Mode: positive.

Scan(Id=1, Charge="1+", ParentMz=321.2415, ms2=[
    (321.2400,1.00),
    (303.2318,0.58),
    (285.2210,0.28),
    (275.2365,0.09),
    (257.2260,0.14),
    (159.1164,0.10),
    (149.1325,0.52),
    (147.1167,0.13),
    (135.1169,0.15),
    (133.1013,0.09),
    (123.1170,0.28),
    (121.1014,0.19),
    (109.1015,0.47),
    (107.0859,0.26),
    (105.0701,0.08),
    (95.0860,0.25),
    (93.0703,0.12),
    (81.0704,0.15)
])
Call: Losses: H2O (water) to 303.2318. Level 3: C20H32O3 | [M+H]+ | 6-Oxocativic acid or isomer | CC1=CC(=O)C2C(C)(C)CCCC2(C)C1CCC(C)CC(=O)O Could also be CC1=C(CCC(C)CC(=O)O)C2(C)CCCC(C)(C)C2C(=O)C1. Compound class: Lipids and lipid-like molecules / Prenol lipids. RT 613 s.

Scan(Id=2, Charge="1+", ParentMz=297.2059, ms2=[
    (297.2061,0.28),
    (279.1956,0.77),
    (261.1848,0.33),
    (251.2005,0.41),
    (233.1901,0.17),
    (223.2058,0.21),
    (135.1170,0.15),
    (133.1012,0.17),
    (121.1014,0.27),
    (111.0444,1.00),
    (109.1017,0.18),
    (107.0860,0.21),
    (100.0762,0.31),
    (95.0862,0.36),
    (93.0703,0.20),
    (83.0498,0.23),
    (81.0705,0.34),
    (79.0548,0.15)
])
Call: Assigned ions: 279.1956 C17H27O3+, 261.1848 C17H25O2+, 251.2005 C16H27O2+, 111.0444 C6H7O2+, 95.0862 C7H11+, 81.0705 C6H9+. Ion formula C17H29O4+; adduct and structure open. (p = 0.94). RT 565 s.

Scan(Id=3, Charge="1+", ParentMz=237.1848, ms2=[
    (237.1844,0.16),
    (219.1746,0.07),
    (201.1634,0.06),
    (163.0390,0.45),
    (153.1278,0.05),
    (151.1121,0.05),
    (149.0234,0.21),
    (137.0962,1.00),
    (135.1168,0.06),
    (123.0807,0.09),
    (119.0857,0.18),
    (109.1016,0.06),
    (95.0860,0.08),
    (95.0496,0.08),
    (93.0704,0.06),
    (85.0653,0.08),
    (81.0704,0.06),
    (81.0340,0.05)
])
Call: Main product ions: 137.0962 C9H13O+, 123.0807 C8H11O+, 119.0857 C9H11+, 95.0860 C7H11+, 95.0496 C6H7O+, 85.0653 C5H9O+. Ion formula C15H25O2+; adduct and structure open. (p = 1.00). RT 589 s.

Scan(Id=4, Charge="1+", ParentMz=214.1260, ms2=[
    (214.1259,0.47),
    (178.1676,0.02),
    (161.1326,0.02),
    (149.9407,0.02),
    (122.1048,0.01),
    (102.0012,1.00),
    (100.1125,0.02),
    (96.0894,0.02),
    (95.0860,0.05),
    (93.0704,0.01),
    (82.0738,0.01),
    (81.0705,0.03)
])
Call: Assigned ions: 102.0012 C3H4NOS+, 95.0860 C7H11+. Ion formula C11H20NOS+; adduct and structure open. (p = 1.00). RT 573 s.

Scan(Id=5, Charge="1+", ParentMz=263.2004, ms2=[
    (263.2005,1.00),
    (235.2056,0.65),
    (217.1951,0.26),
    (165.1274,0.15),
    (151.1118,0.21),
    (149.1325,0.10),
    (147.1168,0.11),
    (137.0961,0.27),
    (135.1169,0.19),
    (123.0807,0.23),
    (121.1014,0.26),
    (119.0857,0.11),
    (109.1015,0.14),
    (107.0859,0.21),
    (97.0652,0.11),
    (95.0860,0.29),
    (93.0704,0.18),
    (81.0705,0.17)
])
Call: Fragment formulas: 235.2056 C16H27O+, 217.1951 C16H25+, 137.0961 C9H13O+, 123.0807 C8H11O+, 121.1014 C9H13+, 95.0860 C7H11+. Ion formula C17H27O2+; adduct and structure open. May be an in-source fragment. (p = 1.00). RT 591 s.

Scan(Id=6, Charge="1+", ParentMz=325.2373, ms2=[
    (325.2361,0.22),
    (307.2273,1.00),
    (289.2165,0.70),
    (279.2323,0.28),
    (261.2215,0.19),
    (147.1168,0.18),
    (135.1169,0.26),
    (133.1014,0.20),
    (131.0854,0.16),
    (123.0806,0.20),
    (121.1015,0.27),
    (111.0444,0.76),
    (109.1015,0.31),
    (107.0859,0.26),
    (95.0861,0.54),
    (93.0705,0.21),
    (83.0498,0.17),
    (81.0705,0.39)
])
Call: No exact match. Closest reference: FA 18:2;O3 ([M+H-H2O]+ 311.2217), shifted by +14.0157 (+CH2). That gives C19H33O4+. The scaffold is a hypothesis. RT 600 s.

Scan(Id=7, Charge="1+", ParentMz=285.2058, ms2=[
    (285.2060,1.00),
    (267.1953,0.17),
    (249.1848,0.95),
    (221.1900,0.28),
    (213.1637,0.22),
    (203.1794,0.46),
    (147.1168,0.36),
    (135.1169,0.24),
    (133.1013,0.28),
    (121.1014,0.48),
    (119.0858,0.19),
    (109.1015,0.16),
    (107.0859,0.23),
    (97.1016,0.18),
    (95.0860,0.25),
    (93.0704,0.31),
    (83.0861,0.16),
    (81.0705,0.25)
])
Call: Peaks explained: 249.1848 C16H25O2+, 203.1794 C15H23+, 147.1168 C11H15+, 133.1013 C10H13+, 121.1014 C9H13+, 93.0704 C7H9+. Ion formula C16H29O4+; adduct and structure open. (p = 1.00). RT 584 s.

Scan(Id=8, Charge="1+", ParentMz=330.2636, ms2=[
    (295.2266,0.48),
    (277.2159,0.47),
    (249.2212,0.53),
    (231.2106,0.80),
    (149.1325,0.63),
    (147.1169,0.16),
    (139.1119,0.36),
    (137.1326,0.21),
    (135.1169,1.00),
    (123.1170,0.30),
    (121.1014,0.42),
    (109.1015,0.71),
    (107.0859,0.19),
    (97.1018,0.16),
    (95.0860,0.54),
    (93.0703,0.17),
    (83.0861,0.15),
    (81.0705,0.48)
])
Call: C18H36NO4+; most likely C18H32O4 as [M+NH4]+. No structure assigned. (p = 0.94). RT 577 s.

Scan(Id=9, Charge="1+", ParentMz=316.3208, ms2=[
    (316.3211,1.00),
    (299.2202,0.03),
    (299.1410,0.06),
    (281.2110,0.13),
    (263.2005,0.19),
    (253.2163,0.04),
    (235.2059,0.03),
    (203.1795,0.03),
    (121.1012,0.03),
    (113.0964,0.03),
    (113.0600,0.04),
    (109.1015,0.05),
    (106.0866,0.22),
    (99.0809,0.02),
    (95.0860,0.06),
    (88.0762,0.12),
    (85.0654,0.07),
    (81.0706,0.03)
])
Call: Ion formula C19H42NO2+; adduct and structure open. (p = 0.91). RT 592 s.

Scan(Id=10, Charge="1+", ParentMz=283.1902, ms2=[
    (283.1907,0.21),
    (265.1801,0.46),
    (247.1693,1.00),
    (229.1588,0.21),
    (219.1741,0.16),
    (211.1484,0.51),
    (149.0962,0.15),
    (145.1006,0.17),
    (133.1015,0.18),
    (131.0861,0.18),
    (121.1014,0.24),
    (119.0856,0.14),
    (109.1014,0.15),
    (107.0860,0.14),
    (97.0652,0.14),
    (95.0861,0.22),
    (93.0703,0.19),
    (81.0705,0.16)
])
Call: Fragments: 265.1801 C16H25O3+, 247.1693 C16H23O2+, 211.1484 C16H19+. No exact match. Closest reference: FA 18:2;O3 ([M+H-H2O]+ 311.2217), shifted by -28.0313 (-C2H4). That gives C16H27O4+. The link is tentative. RT 562 s.

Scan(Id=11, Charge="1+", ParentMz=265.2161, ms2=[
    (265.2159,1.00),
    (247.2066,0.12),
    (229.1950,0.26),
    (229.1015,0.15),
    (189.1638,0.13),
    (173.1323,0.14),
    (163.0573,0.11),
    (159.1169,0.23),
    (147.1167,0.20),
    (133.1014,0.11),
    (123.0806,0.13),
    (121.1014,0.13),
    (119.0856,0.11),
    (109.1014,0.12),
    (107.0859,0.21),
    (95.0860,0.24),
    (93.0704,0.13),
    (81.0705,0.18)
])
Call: Fragments: 229.1950 C17H25+, 107.0859 C8H11+, 95.0860 C7H11+. Ion formula C17H29O2+; adduct and structure open. (p = 0.97). RT 614 s.

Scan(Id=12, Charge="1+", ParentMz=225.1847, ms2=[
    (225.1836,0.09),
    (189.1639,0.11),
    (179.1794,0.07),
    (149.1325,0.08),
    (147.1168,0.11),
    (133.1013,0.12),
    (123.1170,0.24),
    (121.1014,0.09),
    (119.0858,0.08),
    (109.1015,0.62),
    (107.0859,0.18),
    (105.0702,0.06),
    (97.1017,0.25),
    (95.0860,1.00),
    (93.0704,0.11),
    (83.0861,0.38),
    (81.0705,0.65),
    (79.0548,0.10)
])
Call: Assigned ions: 109.1015 C8H13+, 95.0860 C7H11+, 81.0705 C6H9+. Ion formula C14H25O2+; adduct and structure open. (p = 1.00). RT 579 s.

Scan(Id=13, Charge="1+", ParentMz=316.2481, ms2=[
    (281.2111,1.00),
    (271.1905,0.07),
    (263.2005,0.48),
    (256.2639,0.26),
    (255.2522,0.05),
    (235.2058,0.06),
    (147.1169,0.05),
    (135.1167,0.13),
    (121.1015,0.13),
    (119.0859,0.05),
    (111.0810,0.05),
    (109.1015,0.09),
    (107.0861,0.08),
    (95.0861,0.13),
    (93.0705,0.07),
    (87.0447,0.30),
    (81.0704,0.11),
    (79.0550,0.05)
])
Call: Fragments: 281.2111 C17H29O3+, 263.2005 C17H27O2+. Ion formula C17H34NO4+; adduct and structure open. (p = 0.99). RT 560 s.

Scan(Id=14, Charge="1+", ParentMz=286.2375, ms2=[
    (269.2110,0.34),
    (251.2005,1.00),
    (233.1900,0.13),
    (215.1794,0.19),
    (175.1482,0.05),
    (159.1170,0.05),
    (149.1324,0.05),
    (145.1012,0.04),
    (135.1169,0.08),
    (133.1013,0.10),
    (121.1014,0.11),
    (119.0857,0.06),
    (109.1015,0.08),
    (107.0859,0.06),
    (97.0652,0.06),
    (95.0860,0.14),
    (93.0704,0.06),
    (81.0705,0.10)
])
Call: Main product ions: 269.2110 C16H29O3+, 251.2005 C16H27O2+, 215.1794 C16H23+. C16H32NO3+; most likely C16H28O3 as [M+NH4]+. No structure assigned. (p = 0.98). RT 602 s.

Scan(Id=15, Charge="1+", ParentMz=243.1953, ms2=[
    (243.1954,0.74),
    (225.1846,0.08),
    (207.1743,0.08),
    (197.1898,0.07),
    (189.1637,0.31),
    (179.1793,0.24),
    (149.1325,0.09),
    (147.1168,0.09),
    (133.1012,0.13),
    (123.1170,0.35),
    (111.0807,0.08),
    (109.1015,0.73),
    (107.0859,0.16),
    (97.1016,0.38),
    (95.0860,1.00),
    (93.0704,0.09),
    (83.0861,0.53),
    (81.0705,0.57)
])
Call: Assigned ions: 109.1015 C8H13+, 95.0860 C7H11+, 81.0705 C6H9+. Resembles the [M+H-H2O]+ spectrum of Brassylic acid (O=C(O)CCCCCCCCCCCC(=O)O, m/z 227.1642); the precursor differs by +CH4. Ion formula C14H27O3+. Treat the relationship as a lead only. RT 578 s.

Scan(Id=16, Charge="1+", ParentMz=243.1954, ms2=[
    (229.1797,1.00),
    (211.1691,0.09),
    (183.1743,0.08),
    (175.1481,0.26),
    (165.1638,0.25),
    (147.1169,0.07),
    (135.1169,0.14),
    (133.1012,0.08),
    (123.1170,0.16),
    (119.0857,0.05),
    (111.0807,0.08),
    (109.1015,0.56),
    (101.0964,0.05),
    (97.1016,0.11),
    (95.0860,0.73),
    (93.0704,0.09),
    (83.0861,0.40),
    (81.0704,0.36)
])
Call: Fragments: 229.1797 C13H25O3+, 175.1481 C13H19+, 109.1015 C8H13+, 95.0860 C7H11+, 83.0861 C6H11+, 81.0704 C6H9+. C14H27O3+; most likely C14H26O3 as [M+H]+. No structure assigned. (p = 0.98). RT 613 s.
Ranked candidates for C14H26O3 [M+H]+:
  methyl 11-oxotridecanoate, CCC(=O)CCCCCCCCCC(=O)OC: 14%
  not listed: 86%

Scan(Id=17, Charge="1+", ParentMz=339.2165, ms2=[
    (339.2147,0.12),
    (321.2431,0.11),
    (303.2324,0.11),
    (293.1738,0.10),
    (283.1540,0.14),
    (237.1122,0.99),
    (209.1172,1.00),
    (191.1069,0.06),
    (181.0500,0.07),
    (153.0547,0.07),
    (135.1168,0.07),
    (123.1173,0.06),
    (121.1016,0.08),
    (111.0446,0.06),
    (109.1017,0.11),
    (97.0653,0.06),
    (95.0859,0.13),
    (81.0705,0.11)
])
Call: Fragment formulas: 283.1540 C15H23O5+, 237.1122 C13H17O4+, 209.1172 C12H17O3+, 95.0859 C7H11+. C19H31O5+; most likely C19H30O5 as [M+H]+. No structure assigned. (p = 0.91). RT 619 s.

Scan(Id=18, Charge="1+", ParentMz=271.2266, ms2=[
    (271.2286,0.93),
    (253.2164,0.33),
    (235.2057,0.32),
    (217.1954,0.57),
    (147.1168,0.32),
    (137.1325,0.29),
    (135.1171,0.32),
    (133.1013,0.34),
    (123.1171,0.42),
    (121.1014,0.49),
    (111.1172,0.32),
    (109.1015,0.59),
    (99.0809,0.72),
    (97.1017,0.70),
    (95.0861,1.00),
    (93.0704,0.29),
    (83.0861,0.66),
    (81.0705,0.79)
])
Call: Assigned ions: 95.0861 C7H11+, 81.0705 C6H9+. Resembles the [M+H]+ spectrum of FA 18:2;O (m/z 297.2424); the precursor differs by -C2H2. So [M+H]+ of C16H30O3. Treat the relationship as a lead only. RT 619 s.

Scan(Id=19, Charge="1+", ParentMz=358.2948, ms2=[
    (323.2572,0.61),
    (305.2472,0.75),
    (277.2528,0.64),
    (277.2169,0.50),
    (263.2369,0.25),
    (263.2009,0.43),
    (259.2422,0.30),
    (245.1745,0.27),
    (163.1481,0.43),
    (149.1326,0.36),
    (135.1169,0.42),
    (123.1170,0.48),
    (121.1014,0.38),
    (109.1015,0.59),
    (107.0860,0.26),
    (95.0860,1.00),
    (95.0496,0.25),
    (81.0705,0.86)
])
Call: Assigned ions: 277.2528 C19H33O+, 277.2169 C18H29O2+, 123.1170 C9H15+, 109.1015 C8H13+, 95.0860 C7H11+, 81.0705 C6H9+. C20H40NO4+; most likely C20H36O4 as [M+NH4]+. No structure assigned. (p = 0.97). RT 607 s.

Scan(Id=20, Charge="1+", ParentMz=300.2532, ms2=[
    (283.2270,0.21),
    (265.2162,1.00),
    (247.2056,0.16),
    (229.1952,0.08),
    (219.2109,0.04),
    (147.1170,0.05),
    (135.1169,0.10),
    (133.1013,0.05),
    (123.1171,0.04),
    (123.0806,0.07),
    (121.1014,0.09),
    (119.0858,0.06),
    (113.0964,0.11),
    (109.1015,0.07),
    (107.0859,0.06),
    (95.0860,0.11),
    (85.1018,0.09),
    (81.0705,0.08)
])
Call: Assigned ions: 283.2270 C17H31O3+, 265.2162 C17H29O2+, 247.2056 C17H27O+, 135.1169 C10H15+, 113.0964 C7H13O+, 95.0860 C7H11+. C17H34NO3+; most likely C17H30O3 as [M+NH4]+. No structure assigned. (p = 0.97). RT 618 s.

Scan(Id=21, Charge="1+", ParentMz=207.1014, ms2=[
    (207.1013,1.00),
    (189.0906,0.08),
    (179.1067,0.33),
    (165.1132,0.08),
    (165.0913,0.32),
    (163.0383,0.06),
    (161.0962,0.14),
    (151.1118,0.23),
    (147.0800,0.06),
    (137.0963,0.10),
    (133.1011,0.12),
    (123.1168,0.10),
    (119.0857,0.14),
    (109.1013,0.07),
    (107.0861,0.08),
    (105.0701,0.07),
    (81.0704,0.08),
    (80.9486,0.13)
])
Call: Peaks explained: 179.1067 C11H15O2+, 165.0913 C10H13O2+, 161.0962 C11H13O+, 151.1118 C10H15O+. Ion formula C12H15O3+; adduct and structure open. (p = 1.00). RT 586 s.

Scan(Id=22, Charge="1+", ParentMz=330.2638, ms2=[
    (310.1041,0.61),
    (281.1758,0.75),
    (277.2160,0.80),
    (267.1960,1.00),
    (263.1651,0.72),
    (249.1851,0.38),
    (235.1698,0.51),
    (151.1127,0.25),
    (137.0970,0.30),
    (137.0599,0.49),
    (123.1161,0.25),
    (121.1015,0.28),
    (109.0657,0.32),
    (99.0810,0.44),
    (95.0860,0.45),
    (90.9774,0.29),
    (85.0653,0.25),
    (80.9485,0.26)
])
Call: Fragment formulas: 267.1960 C16H27O3+, 249.1851 C16H25O2+, 235.1698 C15H23O2+, 137.0599 C8H9O2+, 99.0810 C6H11O+, 95.0860 C7H11+. Ion formula C18H36NO4+; adduct and structure open. (p = 0.95). RT 550 s.

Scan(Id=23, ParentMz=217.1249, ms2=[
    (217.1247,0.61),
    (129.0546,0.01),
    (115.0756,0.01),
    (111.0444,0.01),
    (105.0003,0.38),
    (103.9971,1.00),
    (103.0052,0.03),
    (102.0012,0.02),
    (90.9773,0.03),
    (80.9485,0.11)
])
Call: Unassigned. RT 566 s.

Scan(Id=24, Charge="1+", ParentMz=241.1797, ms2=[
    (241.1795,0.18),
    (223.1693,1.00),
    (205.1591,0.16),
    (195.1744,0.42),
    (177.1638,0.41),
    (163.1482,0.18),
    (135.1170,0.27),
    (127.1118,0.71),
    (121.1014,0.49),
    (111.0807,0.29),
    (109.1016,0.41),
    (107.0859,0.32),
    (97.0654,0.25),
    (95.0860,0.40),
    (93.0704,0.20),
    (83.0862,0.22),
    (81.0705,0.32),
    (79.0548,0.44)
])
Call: Assigned ions: 223.1693 C14H23O2+, 127.1118 C8H15O+, 121.1014 C9H13+. Ion formula C14H25O3+; adduct and structure open. (p = 0.99). RT 592 s.

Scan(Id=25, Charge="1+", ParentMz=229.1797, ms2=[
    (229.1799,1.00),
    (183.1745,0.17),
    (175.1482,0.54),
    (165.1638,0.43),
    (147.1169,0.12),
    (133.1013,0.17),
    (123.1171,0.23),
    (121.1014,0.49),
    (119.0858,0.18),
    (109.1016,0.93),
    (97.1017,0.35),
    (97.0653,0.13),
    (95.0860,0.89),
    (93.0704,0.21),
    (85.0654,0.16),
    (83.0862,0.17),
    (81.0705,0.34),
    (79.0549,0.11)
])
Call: Peaks explained: 175.1482 C13H19+, 109.1016 C8H13+, 95.0860 C7H11+. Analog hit: Brassylic acid | O=C(O)CCCCCCCCCCCC(=O)O | [M+H-H2O]+ | delta +2.0157 | +H2. Ion formula C13H25O3+. Most simply two more hydrogens (a reduced form), position undetermined. Treat the relationship as a lead only. RT 553 s.

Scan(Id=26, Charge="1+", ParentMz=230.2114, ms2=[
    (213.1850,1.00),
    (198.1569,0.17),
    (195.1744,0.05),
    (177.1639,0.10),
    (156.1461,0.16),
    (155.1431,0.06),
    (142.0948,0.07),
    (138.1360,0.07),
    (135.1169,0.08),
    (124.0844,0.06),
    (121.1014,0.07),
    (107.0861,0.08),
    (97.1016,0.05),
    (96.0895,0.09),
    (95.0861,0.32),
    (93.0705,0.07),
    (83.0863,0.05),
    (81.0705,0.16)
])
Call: Peaks explained: 213.1850 C13H25O2+, 177.1639 C13H21+, 95.0861 C7H11+, 81.0705 C6H9+. C13H28NO2+; most likely C13H24O2 as [M+NH4]+. No structure assigned. Likely class: Organooxygen compounds. (p = 0.91). RT 573 s.
Ranked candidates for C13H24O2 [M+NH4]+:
  11-methyldodecane-2,10-dione, CC(=O)CCCCCCCC(=O)C(C)C: 8%
  tridecane-2,12-dione, CC(=O)CCCCCCCCCC(C)=O: 5%
  not listed: 87%

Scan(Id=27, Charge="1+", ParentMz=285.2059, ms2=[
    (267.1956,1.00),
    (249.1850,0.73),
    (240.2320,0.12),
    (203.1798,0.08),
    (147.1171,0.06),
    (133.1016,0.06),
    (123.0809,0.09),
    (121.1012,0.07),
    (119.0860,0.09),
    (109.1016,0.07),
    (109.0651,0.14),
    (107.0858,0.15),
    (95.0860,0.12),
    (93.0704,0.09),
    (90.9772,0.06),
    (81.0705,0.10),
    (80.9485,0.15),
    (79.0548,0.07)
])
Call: Fragments: 267.1956 C16H27O3+, 249.1850 C16H25O2+, 107.0858 C8H11+. Ion formula C16H29O4+; adduct and structure open. (p = 1.00). RT 550 s.

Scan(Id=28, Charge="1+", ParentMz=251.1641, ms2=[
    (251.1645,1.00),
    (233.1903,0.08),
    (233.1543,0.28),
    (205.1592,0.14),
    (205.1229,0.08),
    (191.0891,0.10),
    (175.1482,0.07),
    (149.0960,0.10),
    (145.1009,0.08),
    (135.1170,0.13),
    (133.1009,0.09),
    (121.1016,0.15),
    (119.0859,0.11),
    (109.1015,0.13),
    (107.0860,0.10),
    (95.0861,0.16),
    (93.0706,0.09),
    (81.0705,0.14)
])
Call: Fragment formulas: 233.1543 C15H21O2+, 95.0861 C7H11+. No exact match. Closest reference: 5-hydroxyculmorin, CC1(C)C(O)CCC2(C)C3C(O)CC2(C)C(O)C31 ([M+H-2H2O]+ 219.1743), shifted by +31.9898 (+O2). That gives C15H23O3+. The link is tentative. RT 568 s.

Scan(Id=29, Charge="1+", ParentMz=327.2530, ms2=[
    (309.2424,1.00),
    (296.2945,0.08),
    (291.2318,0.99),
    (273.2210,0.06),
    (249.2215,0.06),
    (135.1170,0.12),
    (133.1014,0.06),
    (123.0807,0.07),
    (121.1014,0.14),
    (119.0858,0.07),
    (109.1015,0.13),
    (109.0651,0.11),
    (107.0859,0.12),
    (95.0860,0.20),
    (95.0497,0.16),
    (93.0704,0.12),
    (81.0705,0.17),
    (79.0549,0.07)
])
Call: Peaks explained: 309.2424 C19H33O3+, 291.2318 C19H31O2+, 95.0860 C7H11+. Level 3: related to FA 18:2;O, with +CH2O (+30.0106 Da). So [M+H]+ of C19H34O4. The scaffold is a hypothesis. RT 609 s.

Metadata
Acquired on: Q Exactive
Sample metadata: run type: blank
Dataset: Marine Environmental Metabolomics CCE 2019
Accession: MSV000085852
